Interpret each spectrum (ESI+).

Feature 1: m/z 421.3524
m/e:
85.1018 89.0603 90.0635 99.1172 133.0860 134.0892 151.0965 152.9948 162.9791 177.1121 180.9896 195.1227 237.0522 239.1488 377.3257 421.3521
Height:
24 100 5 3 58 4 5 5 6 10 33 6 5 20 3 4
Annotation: Ion C23H49O6+, likely [M+H]+ of C23H48O6; structure open. Class: Organooxygen compounds. Confidence 0.99. Retention time: 5.6 min.
Candidates for C23H48O6 [M+H]+, with the chance of each: 2-[2-[2-[2-(2-tridecoxyethoxy)ethoxy]ethoxy]ethoxy]ethanol, CCCCCCCCCCCCCOCCOCCOCCOCCOCCO (30%); other (70%)
Assigned peaks: 85.1018: C6H13+; 151.0965: C6H15O4+; 195.1227: C8H19O5+; 239.1488: C10H23O6+; 421.3521: C23H49O6+ precursor

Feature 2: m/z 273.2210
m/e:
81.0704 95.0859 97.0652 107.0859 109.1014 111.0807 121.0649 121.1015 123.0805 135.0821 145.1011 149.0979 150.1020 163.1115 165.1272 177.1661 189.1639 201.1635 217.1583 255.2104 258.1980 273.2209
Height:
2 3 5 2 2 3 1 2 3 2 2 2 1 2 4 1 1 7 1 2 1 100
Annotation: Ion C19H29O+, likely [M+H]+ of C19H28O; structure open. Confidence 0.91. Retention time: 5.8 min.
Assigned peaks: 81.0704: C6H9+; 95.0859: C7H11+; 97.0652: C6H9O+; 107.0859: C8H11+; 109.1014: C8H13+; 111.0807: C7H11O+; 121.0649: C8H9O+; 145.1011: C11H13+; 163.1115: C11H15O+; 165.1272: C11H17O+; 189.1639: C14H21+ (loss of C5H8O); 201.1635: C15H21+ (loss of C4H8O); 217.1583: C15H21O+ (loss of C4H8); 255.2104: C19H27+ (loss of H2O); 258.1980: C18H26O+•; 273.2209: C19H29O+ precursor

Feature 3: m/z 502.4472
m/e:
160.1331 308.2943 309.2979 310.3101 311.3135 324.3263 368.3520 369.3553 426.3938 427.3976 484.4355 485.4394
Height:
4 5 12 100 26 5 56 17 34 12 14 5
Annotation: The ion is C29H60NO5+. Confidence 0.91. Retention time: 6.0 min.
Assigned peaks: 160.1331: C8H18NO2+; 310.3101: C20H40NO+; 324.3263: C21H42NO+; 368.3520: C23H46NO2+; 426.3938: C26H52NO3+ (loss of C3H8O2); 484.4355: C29H58NO4+ (loss of H2O)

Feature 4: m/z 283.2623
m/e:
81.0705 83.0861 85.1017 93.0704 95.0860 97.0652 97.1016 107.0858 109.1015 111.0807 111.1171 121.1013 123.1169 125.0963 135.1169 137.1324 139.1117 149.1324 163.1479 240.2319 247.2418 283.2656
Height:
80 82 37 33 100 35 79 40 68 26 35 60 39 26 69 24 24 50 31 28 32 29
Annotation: Level 3: C18H34O2 | [M+H]+ | FA 18:1 or isomer. Retention time: 5.6 min.
Assigned peaks: 81.0705: C6H9+; 83.0861: C6H11+; 85.1017: C6H13+; 93.0704: C7H9+; 95.0860: C7H11+; 97.0652: C6H9O+; 97.1016: C7H13+; 107.0858: C8H11+; 109.1015: C8H13+; 111.0807: C7H11O+; 111.1171: C8H15+; 123.1169: C9H15+; 135.1169: C10H15+; 137.1324: C10H17+; 139.1117: C9H15O+; 149.1324: C11H17+; 247.2418: C18H31+ (loss of 2 H2O); 283.2656: C18H35O2+ precursor

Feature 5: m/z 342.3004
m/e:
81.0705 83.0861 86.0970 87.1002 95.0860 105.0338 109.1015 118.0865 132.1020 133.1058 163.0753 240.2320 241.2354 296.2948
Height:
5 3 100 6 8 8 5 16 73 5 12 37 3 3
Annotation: Tentative: Leu-C14:0 (C20H39NO3, [M+H]+), CCCCCCCCCCCCCC(=O)NC(CC(C)C)C(=O)O, or a close isomer. Chain, branch and double-bond positions are not determined. Retention time: 5.6 min.
Assigned peaks: 81.0705: C6H9+; 83.0861: C6H11+; 86.0970: C5H12N+; 95.0860: C7H11+; 109.1015: C8H13+; 132.1020: C6H14NO2+

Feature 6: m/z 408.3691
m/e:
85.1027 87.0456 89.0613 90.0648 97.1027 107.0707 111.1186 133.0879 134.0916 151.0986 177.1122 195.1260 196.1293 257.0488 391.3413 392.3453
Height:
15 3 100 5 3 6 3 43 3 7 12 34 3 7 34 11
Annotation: No confident match or formula. Retention time: 6.0 min.

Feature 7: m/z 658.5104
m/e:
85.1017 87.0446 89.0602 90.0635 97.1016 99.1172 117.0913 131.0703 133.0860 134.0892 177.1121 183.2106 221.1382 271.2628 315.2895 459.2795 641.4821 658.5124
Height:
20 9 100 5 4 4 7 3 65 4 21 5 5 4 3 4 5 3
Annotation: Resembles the [M+NH4]+ spectrum of Polidocanol (CCCCCCCCCCCCOCCOCCOCCOCCOCCOCCOCCOCCOCCO, m/z 600.4681); the precursor differs by +C3H6O. Ion C33H72NO11+, neutral C33H68O11. The link is tentative. Retention time: 5.6 min.
Assigned peaks: 85.1017: C6H13+; 87.0446: C4H7O2+; 89.0602: C4H9O2+; 97.1016: C7H13+; 99.1172: C7H15+; 117.0913: C6H13O2+; 131.0703: C6H11O3+; 133.0860: C6H13O3+; 177.1121: C8H17O4+; 221.1382: C10H21O5+; 271.2628: C17H35O2+; 315.2895: C19H39O3+; 641.4821: C33H69O11+ (loss of NH3); 658.5124: C33H72NO11+ precursor

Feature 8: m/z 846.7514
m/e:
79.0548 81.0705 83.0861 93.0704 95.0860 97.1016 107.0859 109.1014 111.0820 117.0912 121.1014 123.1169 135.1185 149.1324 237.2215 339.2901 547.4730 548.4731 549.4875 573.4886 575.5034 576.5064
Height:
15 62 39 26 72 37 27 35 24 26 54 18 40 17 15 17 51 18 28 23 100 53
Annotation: Level 3: TG 50:3 | C53H96O6 | [M+NH4]+. Retention time: 6.7 min.
Assigned peaks: 79.0548: C6H7+; 81.0705: C6H9+; 83.0861: C6H11+; 93.0704: C7H9+; 95.0860: C7H11+; 97.1016: C7H13+; 107.0859: C8H11+; 109.1014: C8H13+; 117.0912: C6H13O2+; 123.1169: C9H15+; 149.1324: C11H17+; 237.2215: C16H29O+; 339.2901: C21H39O3+; 547.4730: C35H63O4+; 549.4875: C35H65O4+; 573.4886: C37H65O4+; 575.5034: C37H67O4+

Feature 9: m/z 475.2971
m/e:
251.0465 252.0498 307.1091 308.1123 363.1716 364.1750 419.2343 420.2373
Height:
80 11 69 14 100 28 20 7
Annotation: Ion C28H44O4P+, likely [M+H]+ of C28H43O4P; structure open. Confidence 0.90. Retention time: 6.5 min.
Candidates for C28H43O4P [M+H]+, with the chance of each: bis(2,4-ditert-butylphenyl) hydrogen phosphate, CC(C)(C)c1ccc(OP(=O)(O)Oc2ccc(C(C)(C)C)cc2C(C)(C)C)c(C(C)(C)C)c1 (30%); bis(2,6-ditert-butylphenyl) hydrogen phosphate, CC(C)(C)c1cccc(C(C)(C)C)c1OP(=O)(O)Oc1c(C(C)(C)C)cccc1C(C)(C)C (7%); CC(C)(C)CC(C)(C)c1ccc(OP(=O)(O)Oc2ccc(C(C)(C)CC(C)(C)C)cc2)cc1 (4%); bis(3,5-ditert-butylphenyl) hydrogen phosphate, CC(C)(C)c1cc(OP(=O)(O)Oc2cc(C(C)(C)C)cc(C(C)(C)C)c2)cc(C(C)(C)C)c1 (3%); other (56%)
Assigned peaks: 251.0465: C12H12O4P+; 307.1091: C16H20O4P+; 363.1716: C20H28O4P+; 419.2343: C24H36O4P+ (loss of C4H8)

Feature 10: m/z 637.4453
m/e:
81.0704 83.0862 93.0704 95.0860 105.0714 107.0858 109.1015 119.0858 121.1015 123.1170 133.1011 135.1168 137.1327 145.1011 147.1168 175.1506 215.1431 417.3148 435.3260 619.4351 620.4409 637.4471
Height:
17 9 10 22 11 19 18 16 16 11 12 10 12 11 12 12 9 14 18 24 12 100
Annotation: Tentative composition C40H61O6+. Confidence 0.56. Retention time: 5.8 min.
Assigned peaks: 81.0704: C6H9+; 83.0862: C6H11+; 93.0704: C7H9+; 95.0860: C7H11+; 107.0858: C8H11+; 109.1015: C8H13+; 119.0858: C9H11+; 123.1170: C9H15+; 133.1011: C10H13+; 135.1168: C10H15+; 137.1327: C10H17+; 145.1011: C11H13+; 147.1168: C11H15+; 215.1431: C15H19O+; 417.3148: C30H41O+; 435.3260: C30H43O2+; 619.4351: C40H59O5+ (loss of H2O); 637.4471: C40H61O6+ precursor

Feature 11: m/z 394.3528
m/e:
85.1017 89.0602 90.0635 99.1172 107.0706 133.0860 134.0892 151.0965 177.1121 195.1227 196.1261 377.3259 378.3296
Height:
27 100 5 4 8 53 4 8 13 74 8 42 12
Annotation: Ion C21H48NO5+, likely [M+NH4]+ of C21H44O5; structure open. Class: Organooxygen compounds. Confidence 0.97. Retention time: 5.6 min.
Candidates for C21H44O5 [M+NH4]+, with the chance of each: 2-[2-[2-(2-tridecoxyethoxy)ethoxy]ethoxy]ethanol, CCCCCCCCCCCCCOCCOCCOCCOCCO (30%); 2-[2-[2-[2-(11-methyldodecoxy)ethoxy]ethoxy]ethoxy]ethanol, CC(C)CCCCCCCCCCOCCOCCOCCOCCO (5%); other (65%)
Assigned peaks: 85.1017: C6H13+; 107.0706: C4H11O3+; 151.0965: C6H15O4+; 195.1227: C8H19O5+; 377.3259: C21H45O5+ (loss of NH3)

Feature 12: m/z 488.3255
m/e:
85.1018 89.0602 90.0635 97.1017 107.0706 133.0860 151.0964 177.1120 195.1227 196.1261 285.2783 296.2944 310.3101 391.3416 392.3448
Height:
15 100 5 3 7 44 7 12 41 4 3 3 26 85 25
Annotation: The ion is C22H50NO8S+. Confidence 0.98. Retention time: 6.0 min.
Assigned peaks: 85.1018: C6H13+; 89.0602: C4H9O2+; 107.0706: C4H11O3+; 133.0860: C6H13O3+; 151.0964: C6H15O4+; 177.1120: C8H17O4+; 195.1227: C8H19O5+; 310.3101: C20H40NO+; 391.3416: C22H47O5+ (loss of H3NO3S)

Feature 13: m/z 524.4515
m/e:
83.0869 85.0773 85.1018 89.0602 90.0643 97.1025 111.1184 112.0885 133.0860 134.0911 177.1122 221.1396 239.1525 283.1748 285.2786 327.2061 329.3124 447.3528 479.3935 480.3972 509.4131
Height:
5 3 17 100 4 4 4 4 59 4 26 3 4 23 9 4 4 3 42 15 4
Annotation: Ion C28H62NO7+, likely [M+NH4]+ of C28H58O7; structure open. Class: Organooxygen compounds. Confidence 0.96. Retention time: 6.1 min.
Candidates for C28H58O7 [M+NH4]+, with the chance of each: CCCCCCCCCCCCCCCCOCCOCCOCCOCCOCCOCCO (44%); other (56%)
Assigned peaks: 85.1018: C6H13+; 283.1748: C12H27O7+; 285.2786: C18H37O2+; 479.3935: C26H55O7+ (loss of C2H7N)

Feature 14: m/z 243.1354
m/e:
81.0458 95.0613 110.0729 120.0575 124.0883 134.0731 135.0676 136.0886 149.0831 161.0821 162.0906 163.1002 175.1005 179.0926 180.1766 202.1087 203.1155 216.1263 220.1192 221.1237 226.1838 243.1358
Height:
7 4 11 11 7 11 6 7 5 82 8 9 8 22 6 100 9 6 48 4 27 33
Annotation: The ion is C12H15N6+. Another ion of the same compound would help confirm this. Confidence 0.97. Retention time: 6.7 min.
Assigned peaks: 95.0613: C5H7N2+; 149.0831: C7H9N4+ (loss of C5H6N2); 161.0821: C8H9N4+ (loss of C4H6N2); 202.1087: C10H12N5+ (loss of C2H3N); 243.1358: C12H15N6+ precursor

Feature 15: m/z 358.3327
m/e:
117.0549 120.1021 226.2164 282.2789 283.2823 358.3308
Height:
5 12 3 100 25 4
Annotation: Ion C21H44NO3+, likely [M+H]+ of C21H43NO3; structure open. Confidence 0.93. Retention time: 5.6 min.
Candidates for C21H43NO3 [M+H]+, with the chance of each: CCCCCCCCCCCCCCCC(=O)NCCOCCOC (in silico) (14%); other (86%)
Assigned peaks: 117.0549: C5H9O3+; 120.1021: C5H14NO2+; 282.2789: C18H36NO+ (loss of C3H8O2); 358.3308: C21H44NO3+ precursor

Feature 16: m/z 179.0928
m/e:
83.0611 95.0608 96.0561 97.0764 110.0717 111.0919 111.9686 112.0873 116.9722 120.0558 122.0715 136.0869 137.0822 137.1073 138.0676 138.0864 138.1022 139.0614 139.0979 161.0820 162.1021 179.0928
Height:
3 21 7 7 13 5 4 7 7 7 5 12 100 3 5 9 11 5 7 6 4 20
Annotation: The ion is C8H11N4O+. Confidence 0.96. Retention time: 6.0 min.
Assigned peaks: 95.0608: C5H7N2+ (loss of C3H4N2O); 96.0561: C4H6N3+ (loss of C4H5NO); 97.0764: C5H9N2+ (loss of C3H2N2O); 110.0717: C5H8N3+ (loss of C3H3NO); 111.0919: C6H11N2+ (loss of C2N2O); 112.0873: C5H10N3+ (loss of C3HNO); 120.0558: C6H6N3+ (loss of C2H5NO); 122.0715: C6H8N3+ (loss of C2H3NO); 136.0869: C7H10N3+ (loss of HNCO); 137.0822: C6H9N4+ (loss of C2H2O); 139.0614: C5H7N4O+ (loss of C3H4); 161.0820: C8H9N4+ (loss of H2O); 179.0928: C8H11N4O+ precursor

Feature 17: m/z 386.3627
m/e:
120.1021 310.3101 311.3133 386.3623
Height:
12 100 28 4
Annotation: Ion C23H48NO3+, likely [M+H]+ of C23H47NO3; structure open. Confidence 0.99. Retention time: 5.8 min.
Candidates for C23H47NO3 [M+H]+, with the chance of each: N-[2-(2-methoxyethoxy)ethyl]octadecanamide, CCCCCCCCCCCCCCCCCC(=O)NCCOCCOC (25%); other (75%)
Assigned peaks: 120.1021: C5H14NO2+; 310.3101: C20H40NO+ (loss of C3H8O2); 386.3623: C23H48NO3+ precursor

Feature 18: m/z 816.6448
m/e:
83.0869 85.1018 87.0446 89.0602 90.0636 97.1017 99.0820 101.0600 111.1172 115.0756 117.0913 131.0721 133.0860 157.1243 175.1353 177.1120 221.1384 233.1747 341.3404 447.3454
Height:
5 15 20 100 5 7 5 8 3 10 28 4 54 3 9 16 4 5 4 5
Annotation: Ion C42H90NO13+, likely [M+NH4]+ of C42H86O13; structure open. Class: Organooxygen compounds. Confidence 0.95. Retention time: 6.3 min.
Candidates for C42H86O13 [M+NH4]+, with the chance of each: CCCCCCCCCCCCCCCCCCOCCOCCOCCOCCOCCOCCOCCOCCOCCOCCOCCOCCO (30%); other (70%)
Assigned peaks: 85.1018: C6H13+; 87.0446: C4H7O2+; 89.0602: C4H9O2+; 97.1017: C7H13+; 101.0600: C5H9O2+; 115.0756: C6H11O2+; 117.0913: C6H13O2+; 133.0860: C6H13O3+; 177.1120: C8H17O4+; 233.1747: C12H25O4+; 447.3454: C28H47O4+

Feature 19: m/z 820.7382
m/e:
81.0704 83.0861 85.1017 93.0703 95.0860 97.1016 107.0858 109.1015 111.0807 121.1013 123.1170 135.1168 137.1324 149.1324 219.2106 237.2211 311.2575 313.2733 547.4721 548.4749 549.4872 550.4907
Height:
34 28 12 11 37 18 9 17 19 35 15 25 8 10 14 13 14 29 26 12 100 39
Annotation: [M+NH4]+ of TG 48:2, C51H94O6 (rule-based lipid annotation). Retention time: 6.6 min.
Assigned peaks: 81.0704: C6H9+; 83.0861: C6H11+; 85.1017: C6H13+; 93.0703: C7H9+; 95.0860: C7H11+; 97.1016: C7H13+; 107.0858: C8H11+; 109.1015: C8H13+; 111.0807: C7H11O+; 123.1170: C9H15+; 135.1168: C10H15+; 137.1324: C10H17+; 149.1324: C11H17+; 219.2106: C16H27+; 237.2211: C16H29O+; 311.2575: C19H35O3+; 313.2733: C19H37O3+; 547.4721: C35H63O4+; 549.4872: C35H65O4+

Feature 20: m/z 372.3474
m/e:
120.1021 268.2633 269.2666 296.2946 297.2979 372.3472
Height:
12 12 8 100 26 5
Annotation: The ion is C22H46NO3+. Confidence 0.97. Retention time: 5.7 min.
Assigned peaks: 120.1021: C5H14NO2+; 268.2633: C17H34NO+; 296.2946: C19H38NO+ (loss of C3H8O2); 372.3472: C22H46NO3+ precursor

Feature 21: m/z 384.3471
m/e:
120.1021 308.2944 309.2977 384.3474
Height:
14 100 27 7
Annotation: Ion C23H46NO3+, likely [M+H]+ of C23H45NO3; structure open. Class: Fatty Acyls. Confidence 0.98. Retention time: 5.6 min.
Candidates for C23H45NO3 [M+H]+, with the chance of each: CCCCCCCCC=CCCCCCCCC(=O)NCCOCCOC (in silico) (14%); other (86%)
Assigned peaks: 120.1021: C5H14NO2+; 308.2944: C20H38NO+ (loss of C3H8O2); 384.3474: C23H46NO3+ precursor

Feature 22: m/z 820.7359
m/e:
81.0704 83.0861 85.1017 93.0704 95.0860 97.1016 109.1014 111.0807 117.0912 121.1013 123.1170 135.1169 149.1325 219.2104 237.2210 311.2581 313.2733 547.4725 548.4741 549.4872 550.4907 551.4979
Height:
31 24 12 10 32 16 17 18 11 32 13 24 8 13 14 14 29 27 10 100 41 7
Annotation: [M+NH4]+ of TG 48:2, C51H94O6 (rule-based lipid annotation). Retention time: 6.2 min.
Assigned peaks: 81.0704: C6H9+; 83.0861: C6H11+; 85.1017: C6H13+; 93.0704: C7H9+; 95.0860: C7H11+; 97.1016: C7H13+; 109.1014: C8H13+; 111.0807: C7H11O+; 117.0912: C6H13O2+; 123.1170: C9H15+; 135.1169: C10H15+; 149.1325: C11H17+; 219.2104: C16H27+; 237.2210: C16H29O+; 311.2581: C19H35O3+; 313.2733: C19H37O3+; 547.4725: C35H63O4+; 549.4872: C35H65O4+

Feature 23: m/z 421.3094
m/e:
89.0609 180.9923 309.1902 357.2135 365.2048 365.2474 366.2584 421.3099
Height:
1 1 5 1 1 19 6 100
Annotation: No annotation. Retention time: 6.6 min.

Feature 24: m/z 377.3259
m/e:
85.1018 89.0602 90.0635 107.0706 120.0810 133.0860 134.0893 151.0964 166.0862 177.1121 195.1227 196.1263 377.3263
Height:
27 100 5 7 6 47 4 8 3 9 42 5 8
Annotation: The ion is C21H45O5+. Class: Organooxygen compounds. Confidence 1.00. Retention time: 5.6 min.
Assigned peaks: 85.1018: C6H13+; 107.0706: C4H11O3+; 151.0964: C6H15O4+; 195.1227: C8H19O5+; 377.3263: C21H45O5+ precursor

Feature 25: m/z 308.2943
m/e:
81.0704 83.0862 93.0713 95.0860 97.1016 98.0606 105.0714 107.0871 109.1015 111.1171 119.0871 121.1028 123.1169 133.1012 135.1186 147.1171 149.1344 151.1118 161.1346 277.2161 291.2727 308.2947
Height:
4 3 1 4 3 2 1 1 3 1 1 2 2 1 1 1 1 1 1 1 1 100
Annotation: The ion is C20H38NO+. Confidence 1.00. Retention time: 5.7 min.
Assigned peaks: 81.0704: C6H9+; 83.0862: C6H11+; 95.0860: C7H11+; 97.1016: C7H13+; 98.0606: C5H8NO+; 109.1015: C8H13+; 111.1171: C8H15+; 123.1169: C9H15+; 133.1012: C10H13+; 147.1171: C11H15+; 151.1118: C10H15O+; 308.2947: C20H38NO+ precursor

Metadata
Source: Homo sapiens
MS platform: Q Exactive
Preparation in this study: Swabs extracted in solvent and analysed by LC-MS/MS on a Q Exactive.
Material: skin swab
Study: MS Group 3 through 3
Keywords: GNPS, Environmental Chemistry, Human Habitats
